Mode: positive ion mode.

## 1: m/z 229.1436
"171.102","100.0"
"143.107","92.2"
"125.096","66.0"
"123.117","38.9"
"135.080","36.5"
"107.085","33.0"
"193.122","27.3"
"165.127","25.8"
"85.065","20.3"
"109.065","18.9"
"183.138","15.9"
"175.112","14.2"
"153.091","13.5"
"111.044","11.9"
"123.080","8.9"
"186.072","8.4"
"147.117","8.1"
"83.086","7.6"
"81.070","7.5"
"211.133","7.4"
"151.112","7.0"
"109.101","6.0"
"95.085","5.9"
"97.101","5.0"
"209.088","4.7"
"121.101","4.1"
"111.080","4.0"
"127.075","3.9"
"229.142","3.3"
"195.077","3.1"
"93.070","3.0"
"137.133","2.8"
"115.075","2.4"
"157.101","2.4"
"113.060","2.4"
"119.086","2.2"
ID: Ion C12H21O4+, likely [M+H]+ of C12H20O4; structure open. (p = 0.93). It comes off at 7.0 min.

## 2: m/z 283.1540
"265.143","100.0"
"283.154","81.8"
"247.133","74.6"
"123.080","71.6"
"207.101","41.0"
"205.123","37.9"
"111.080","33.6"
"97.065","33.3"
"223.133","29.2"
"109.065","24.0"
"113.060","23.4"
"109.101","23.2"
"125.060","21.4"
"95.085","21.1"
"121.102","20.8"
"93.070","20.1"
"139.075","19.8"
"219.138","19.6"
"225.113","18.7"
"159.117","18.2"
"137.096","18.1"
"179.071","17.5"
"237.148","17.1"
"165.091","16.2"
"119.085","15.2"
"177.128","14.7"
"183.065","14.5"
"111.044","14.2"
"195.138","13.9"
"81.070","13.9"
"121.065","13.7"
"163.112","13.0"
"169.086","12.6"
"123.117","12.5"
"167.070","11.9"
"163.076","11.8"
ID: Ion C15H23O5+, likely [M+H]+ of C15H22O5; structure open. (p = 0.84). It comes off at 6.8 min.
Candidates for C15H22O5 [M+H]+, with the chance of each: 0.45 artemisinin, CC1CCC2C(C)C(=O)OC3OC4(C)CCC1C32OO4; 0.14 CCC1C(=O)OC2OC3(C)CCC4CCCC1C42OO3; 0.11 CC1=COC2OC3(C)CCC4C(C)C(O)CC1C24OO3; 0.06 CC1CCC2CC(=O)OC3(C)OC4(C)CCC1C23OO4; 0.05 CC1C(=O)OC2OC3(C)CCC4(C)CCCC1C24OO3; 0.19 something else

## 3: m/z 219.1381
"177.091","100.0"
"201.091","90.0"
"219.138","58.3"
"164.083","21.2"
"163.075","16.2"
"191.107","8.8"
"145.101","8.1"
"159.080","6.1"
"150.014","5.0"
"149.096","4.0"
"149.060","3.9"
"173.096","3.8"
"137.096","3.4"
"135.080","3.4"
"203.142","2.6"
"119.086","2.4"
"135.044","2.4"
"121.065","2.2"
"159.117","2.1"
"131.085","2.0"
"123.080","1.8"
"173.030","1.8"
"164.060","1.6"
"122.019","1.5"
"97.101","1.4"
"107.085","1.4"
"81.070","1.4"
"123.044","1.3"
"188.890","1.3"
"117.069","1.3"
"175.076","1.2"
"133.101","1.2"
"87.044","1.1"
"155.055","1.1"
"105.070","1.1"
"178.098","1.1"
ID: Ion formula C14H19O2+; adduct and structure open. (p = 0.99). It comes off at 6.9 min.
Candidates for C14H18O2 [M+H]+, with the chance of each: 0.04 2,2,7,7-tetramethyl-3,6-dihydrofuro[3,2-g][1]benzofuran, CC1(C)Cc2ccc3c(c2O1)OC(C)(C)C3; 0.04 3,8-dimethyl-2,3,4,7,8,9-hexahydropyrano[2,3-g]chromene, CC1COc2cc3c(cc2C1)OCC(C)C3; 0.04 2,2-dimethyl-7-(2-methylprop-2-enoxy)-3H-1-benzofuran, C=C(C)COc1cccc2c1OC(C)(C)C2; 0.88 something else

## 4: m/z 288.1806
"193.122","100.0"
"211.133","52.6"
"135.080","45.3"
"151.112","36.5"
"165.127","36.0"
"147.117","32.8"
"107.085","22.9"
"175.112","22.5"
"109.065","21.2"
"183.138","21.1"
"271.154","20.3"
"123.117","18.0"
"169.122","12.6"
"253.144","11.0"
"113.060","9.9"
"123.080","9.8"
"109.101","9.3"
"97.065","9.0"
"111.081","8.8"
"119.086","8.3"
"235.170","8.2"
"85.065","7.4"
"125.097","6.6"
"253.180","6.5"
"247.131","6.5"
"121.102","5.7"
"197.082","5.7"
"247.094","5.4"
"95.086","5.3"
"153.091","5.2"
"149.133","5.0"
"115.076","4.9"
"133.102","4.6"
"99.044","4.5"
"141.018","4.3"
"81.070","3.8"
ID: Ion formula C14H26NO5+; adduct and structure open. (p = 1.00). It comes off at 7.0 min.

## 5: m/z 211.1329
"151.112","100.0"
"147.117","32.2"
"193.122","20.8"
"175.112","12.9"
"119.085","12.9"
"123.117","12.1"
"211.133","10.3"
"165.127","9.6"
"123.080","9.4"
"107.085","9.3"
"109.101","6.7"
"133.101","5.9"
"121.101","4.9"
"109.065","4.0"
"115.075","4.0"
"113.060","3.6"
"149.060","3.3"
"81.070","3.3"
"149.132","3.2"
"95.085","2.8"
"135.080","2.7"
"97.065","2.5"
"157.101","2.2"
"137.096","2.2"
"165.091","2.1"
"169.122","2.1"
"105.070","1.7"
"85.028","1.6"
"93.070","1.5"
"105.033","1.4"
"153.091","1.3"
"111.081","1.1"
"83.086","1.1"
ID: Ion formula C12H19O3+; adduct and structure open. (p = 1.00). It comes off at 7.0 min.

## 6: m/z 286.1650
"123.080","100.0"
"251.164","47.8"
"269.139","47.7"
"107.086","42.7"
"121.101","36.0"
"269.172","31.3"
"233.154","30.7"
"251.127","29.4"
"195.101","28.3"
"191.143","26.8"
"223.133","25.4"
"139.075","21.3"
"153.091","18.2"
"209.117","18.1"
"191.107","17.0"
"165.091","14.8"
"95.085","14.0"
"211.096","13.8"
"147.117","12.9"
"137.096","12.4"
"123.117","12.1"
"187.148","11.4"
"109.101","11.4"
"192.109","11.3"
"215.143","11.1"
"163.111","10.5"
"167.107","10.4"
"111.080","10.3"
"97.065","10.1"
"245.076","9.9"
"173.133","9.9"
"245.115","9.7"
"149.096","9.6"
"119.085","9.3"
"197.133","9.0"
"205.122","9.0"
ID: Ion formula C14H24NO5+; adduct and structure open. (p = 0.90). It comes off at 6.9 min.

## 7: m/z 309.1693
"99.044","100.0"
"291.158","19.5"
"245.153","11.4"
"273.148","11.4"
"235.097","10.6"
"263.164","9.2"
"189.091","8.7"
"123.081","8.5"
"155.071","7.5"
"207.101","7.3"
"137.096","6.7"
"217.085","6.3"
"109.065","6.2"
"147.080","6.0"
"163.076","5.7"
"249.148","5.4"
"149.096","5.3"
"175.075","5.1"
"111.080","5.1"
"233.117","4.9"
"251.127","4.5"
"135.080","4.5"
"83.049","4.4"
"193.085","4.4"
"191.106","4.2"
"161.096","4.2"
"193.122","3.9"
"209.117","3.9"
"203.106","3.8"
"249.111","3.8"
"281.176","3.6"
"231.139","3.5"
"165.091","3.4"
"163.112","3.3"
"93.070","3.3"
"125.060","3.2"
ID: No annotation. It comes off at 6.9 min.

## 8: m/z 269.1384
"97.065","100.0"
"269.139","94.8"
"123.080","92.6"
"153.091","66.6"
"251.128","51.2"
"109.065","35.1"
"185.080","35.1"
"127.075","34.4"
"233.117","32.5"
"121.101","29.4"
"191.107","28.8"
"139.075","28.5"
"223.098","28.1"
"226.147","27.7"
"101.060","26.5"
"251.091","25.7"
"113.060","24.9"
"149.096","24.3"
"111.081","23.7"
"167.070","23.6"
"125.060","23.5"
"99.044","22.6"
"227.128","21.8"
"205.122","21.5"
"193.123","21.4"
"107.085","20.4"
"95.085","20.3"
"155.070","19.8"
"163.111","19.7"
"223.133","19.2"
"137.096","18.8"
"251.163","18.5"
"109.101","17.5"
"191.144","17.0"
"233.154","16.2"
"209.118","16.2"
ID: Ion formula C14H21O5+; adduct and structure open. (p = 0.99). It comes off at 6.8 min.

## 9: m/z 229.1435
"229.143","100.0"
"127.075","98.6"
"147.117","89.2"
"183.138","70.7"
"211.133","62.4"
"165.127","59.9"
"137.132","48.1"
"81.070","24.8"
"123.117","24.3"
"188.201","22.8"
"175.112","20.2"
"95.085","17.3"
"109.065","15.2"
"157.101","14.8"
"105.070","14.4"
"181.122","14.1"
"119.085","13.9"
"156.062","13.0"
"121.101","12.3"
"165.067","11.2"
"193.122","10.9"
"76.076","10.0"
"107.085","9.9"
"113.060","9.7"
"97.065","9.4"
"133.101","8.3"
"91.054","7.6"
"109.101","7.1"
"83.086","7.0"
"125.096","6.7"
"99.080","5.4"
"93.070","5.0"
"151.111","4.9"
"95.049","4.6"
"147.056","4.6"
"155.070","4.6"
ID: Ion C12H21O4+, likely [M+H]+ of C12H20O4; structure open. (p = 0.94). It comes off at 6.9 min.

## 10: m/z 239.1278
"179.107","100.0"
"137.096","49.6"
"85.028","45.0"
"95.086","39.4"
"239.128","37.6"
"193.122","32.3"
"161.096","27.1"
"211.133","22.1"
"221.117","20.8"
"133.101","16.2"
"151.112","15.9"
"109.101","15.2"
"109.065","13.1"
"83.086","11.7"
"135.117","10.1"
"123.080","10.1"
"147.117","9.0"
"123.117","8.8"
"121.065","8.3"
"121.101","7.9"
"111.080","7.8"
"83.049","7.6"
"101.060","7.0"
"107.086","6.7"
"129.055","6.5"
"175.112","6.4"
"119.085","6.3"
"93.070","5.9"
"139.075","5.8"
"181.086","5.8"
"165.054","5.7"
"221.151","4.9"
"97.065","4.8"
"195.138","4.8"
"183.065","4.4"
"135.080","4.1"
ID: Ion C13H19O4+, likely [M+H]+ of C13H18O4; structure open. (p = 0.90). It comes off at 6.9 min.

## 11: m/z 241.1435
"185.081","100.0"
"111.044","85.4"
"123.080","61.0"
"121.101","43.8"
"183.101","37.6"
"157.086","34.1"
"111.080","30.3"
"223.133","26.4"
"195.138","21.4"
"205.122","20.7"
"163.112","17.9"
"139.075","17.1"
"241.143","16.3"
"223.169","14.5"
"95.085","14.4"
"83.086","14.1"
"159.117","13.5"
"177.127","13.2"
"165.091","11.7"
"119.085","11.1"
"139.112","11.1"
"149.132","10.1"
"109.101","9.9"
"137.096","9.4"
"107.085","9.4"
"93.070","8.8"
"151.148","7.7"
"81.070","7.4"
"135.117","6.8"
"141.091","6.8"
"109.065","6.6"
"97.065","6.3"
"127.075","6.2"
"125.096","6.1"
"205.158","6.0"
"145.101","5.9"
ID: Ion C13H21O4+, likely [M+H]+ of C13H20O4; structure open. (p = 0.78). It comes off at 7.0 min.

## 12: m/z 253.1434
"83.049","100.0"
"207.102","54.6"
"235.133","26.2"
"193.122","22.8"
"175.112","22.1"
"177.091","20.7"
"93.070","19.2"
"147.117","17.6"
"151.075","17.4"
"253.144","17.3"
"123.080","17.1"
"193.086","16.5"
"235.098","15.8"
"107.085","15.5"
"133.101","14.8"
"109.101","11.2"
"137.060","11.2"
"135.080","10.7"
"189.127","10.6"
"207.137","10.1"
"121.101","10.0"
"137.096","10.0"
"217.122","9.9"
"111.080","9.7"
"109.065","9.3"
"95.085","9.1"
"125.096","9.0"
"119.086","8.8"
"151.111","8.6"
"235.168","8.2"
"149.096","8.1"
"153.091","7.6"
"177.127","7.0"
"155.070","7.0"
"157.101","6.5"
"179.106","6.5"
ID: Ion formula C14H21O4+; adduct and structure open. (p = 1.00). It comes off at 6.9 min.

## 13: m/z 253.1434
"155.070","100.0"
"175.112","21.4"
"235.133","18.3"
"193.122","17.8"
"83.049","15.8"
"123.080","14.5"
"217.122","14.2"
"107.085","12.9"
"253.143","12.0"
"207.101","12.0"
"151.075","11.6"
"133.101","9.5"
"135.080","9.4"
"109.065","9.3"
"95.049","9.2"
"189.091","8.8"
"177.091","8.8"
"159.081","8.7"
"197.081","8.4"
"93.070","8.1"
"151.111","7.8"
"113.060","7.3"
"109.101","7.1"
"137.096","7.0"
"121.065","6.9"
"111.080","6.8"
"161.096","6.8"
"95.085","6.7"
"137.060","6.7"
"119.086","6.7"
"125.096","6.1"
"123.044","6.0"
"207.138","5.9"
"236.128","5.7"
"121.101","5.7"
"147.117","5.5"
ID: Ion formula C14H21O4+; adduct and structure open. (p = 1.00). It comes off at 6.8 min.

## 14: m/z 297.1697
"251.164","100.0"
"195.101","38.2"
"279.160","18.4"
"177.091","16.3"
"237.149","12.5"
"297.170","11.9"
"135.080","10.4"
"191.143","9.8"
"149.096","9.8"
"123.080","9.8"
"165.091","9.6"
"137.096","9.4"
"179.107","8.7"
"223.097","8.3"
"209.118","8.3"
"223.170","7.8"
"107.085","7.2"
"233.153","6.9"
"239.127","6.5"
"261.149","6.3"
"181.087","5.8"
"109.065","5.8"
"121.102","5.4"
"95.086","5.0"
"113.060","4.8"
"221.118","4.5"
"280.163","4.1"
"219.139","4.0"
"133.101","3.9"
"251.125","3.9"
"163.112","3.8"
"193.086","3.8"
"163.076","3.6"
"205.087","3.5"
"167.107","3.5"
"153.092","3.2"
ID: Ion C16H25O5+, likely [M+H]+ of C16H24O5; structure open. (p = 0.92). It comes off at 7.0 min.

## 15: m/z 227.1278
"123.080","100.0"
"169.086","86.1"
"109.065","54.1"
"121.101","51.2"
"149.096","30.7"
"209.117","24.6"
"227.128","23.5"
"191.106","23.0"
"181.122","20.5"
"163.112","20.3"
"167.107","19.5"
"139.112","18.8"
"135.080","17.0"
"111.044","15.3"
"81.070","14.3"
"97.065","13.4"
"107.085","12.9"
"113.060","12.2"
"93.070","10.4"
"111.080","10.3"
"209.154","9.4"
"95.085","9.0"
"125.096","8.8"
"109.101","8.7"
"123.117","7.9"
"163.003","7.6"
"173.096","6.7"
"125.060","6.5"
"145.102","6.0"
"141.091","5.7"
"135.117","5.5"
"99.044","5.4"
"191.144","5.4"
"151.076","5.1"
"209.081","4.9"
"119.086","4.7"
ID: Ion formula C12H19O4+; adduct and structure open. (p = 1.00). It comes off at 6.8 min.

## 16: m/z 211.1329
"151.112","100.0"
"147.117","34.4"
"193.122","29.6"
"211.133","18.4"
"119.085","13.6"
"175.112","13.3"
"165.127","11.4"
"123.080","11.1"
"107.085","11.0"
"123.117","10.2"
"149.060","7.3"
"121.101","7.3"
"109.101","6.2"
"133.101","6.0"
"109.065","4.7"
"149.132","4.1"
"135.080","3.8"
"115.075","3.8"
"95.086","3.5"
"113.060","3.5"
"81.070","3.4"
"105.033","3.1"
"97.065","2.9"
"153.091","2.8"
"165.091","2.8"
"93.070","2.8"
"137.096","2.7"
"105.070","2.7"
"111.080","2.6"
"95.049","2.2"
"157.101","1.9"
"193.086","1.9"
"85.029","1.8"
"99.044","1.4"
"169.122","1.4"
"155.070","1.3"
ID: Ion formula C12H19O3+; adduct and structure open. (p = 1.00). It comes off at 6.8 min.

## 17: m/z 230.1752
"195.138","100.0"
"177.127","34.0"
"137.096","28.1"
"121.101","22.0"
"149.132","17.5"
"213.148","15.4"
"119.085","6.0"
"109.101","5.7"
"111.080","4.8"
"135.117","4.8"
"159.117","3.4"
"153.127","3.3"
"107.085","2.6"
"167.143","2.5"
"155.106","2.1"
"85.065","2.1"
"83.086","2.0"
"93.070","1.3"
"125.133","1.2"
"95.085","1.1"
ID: Ion C12H24NO3+, likely [M+NH4]+ of C12H20O3; structure open. (p = 0.97). It comes off at 6.8 min.

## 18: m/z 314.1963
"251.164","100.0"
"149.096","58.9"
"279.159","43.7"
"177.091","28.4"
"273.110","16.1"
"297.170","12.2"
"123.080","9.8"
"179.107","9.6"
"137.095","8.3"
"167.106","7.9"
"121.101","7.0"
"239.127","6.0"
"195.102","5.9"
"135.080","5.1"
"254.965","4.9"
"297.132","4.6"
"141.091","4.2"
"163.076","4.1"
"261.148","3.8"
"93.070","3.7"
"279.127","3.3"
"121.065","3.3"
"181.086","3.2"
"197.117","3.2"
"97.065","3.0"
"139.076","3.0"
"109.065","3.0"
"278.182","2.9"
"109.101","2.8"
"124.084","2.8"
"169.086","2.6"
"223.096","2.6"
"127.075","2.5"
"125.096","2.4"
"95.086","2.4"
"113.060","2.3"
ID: Ion C16H28NO5+, likely [M+NH4]+ of C16H24O5; structure open. (p = 0.98). It comes off at 7.1 min.
Candidates for C16H24O5 [M+NH4]+, with the chance of each: 0.08 3,4-dimethyl-5-carboxybutyl-2-furanpentanoic acid, Cc1c(CCCCC(=O)O)oc(CCCCC(=O)O)c1C; 0.06 CC1CCC2C(C)C(=O)OC3OC(C)C4CCC1C32OO4; 0.86 something else

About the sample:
Instrument: Q Exactive
Sample: run type: blank
Dataset: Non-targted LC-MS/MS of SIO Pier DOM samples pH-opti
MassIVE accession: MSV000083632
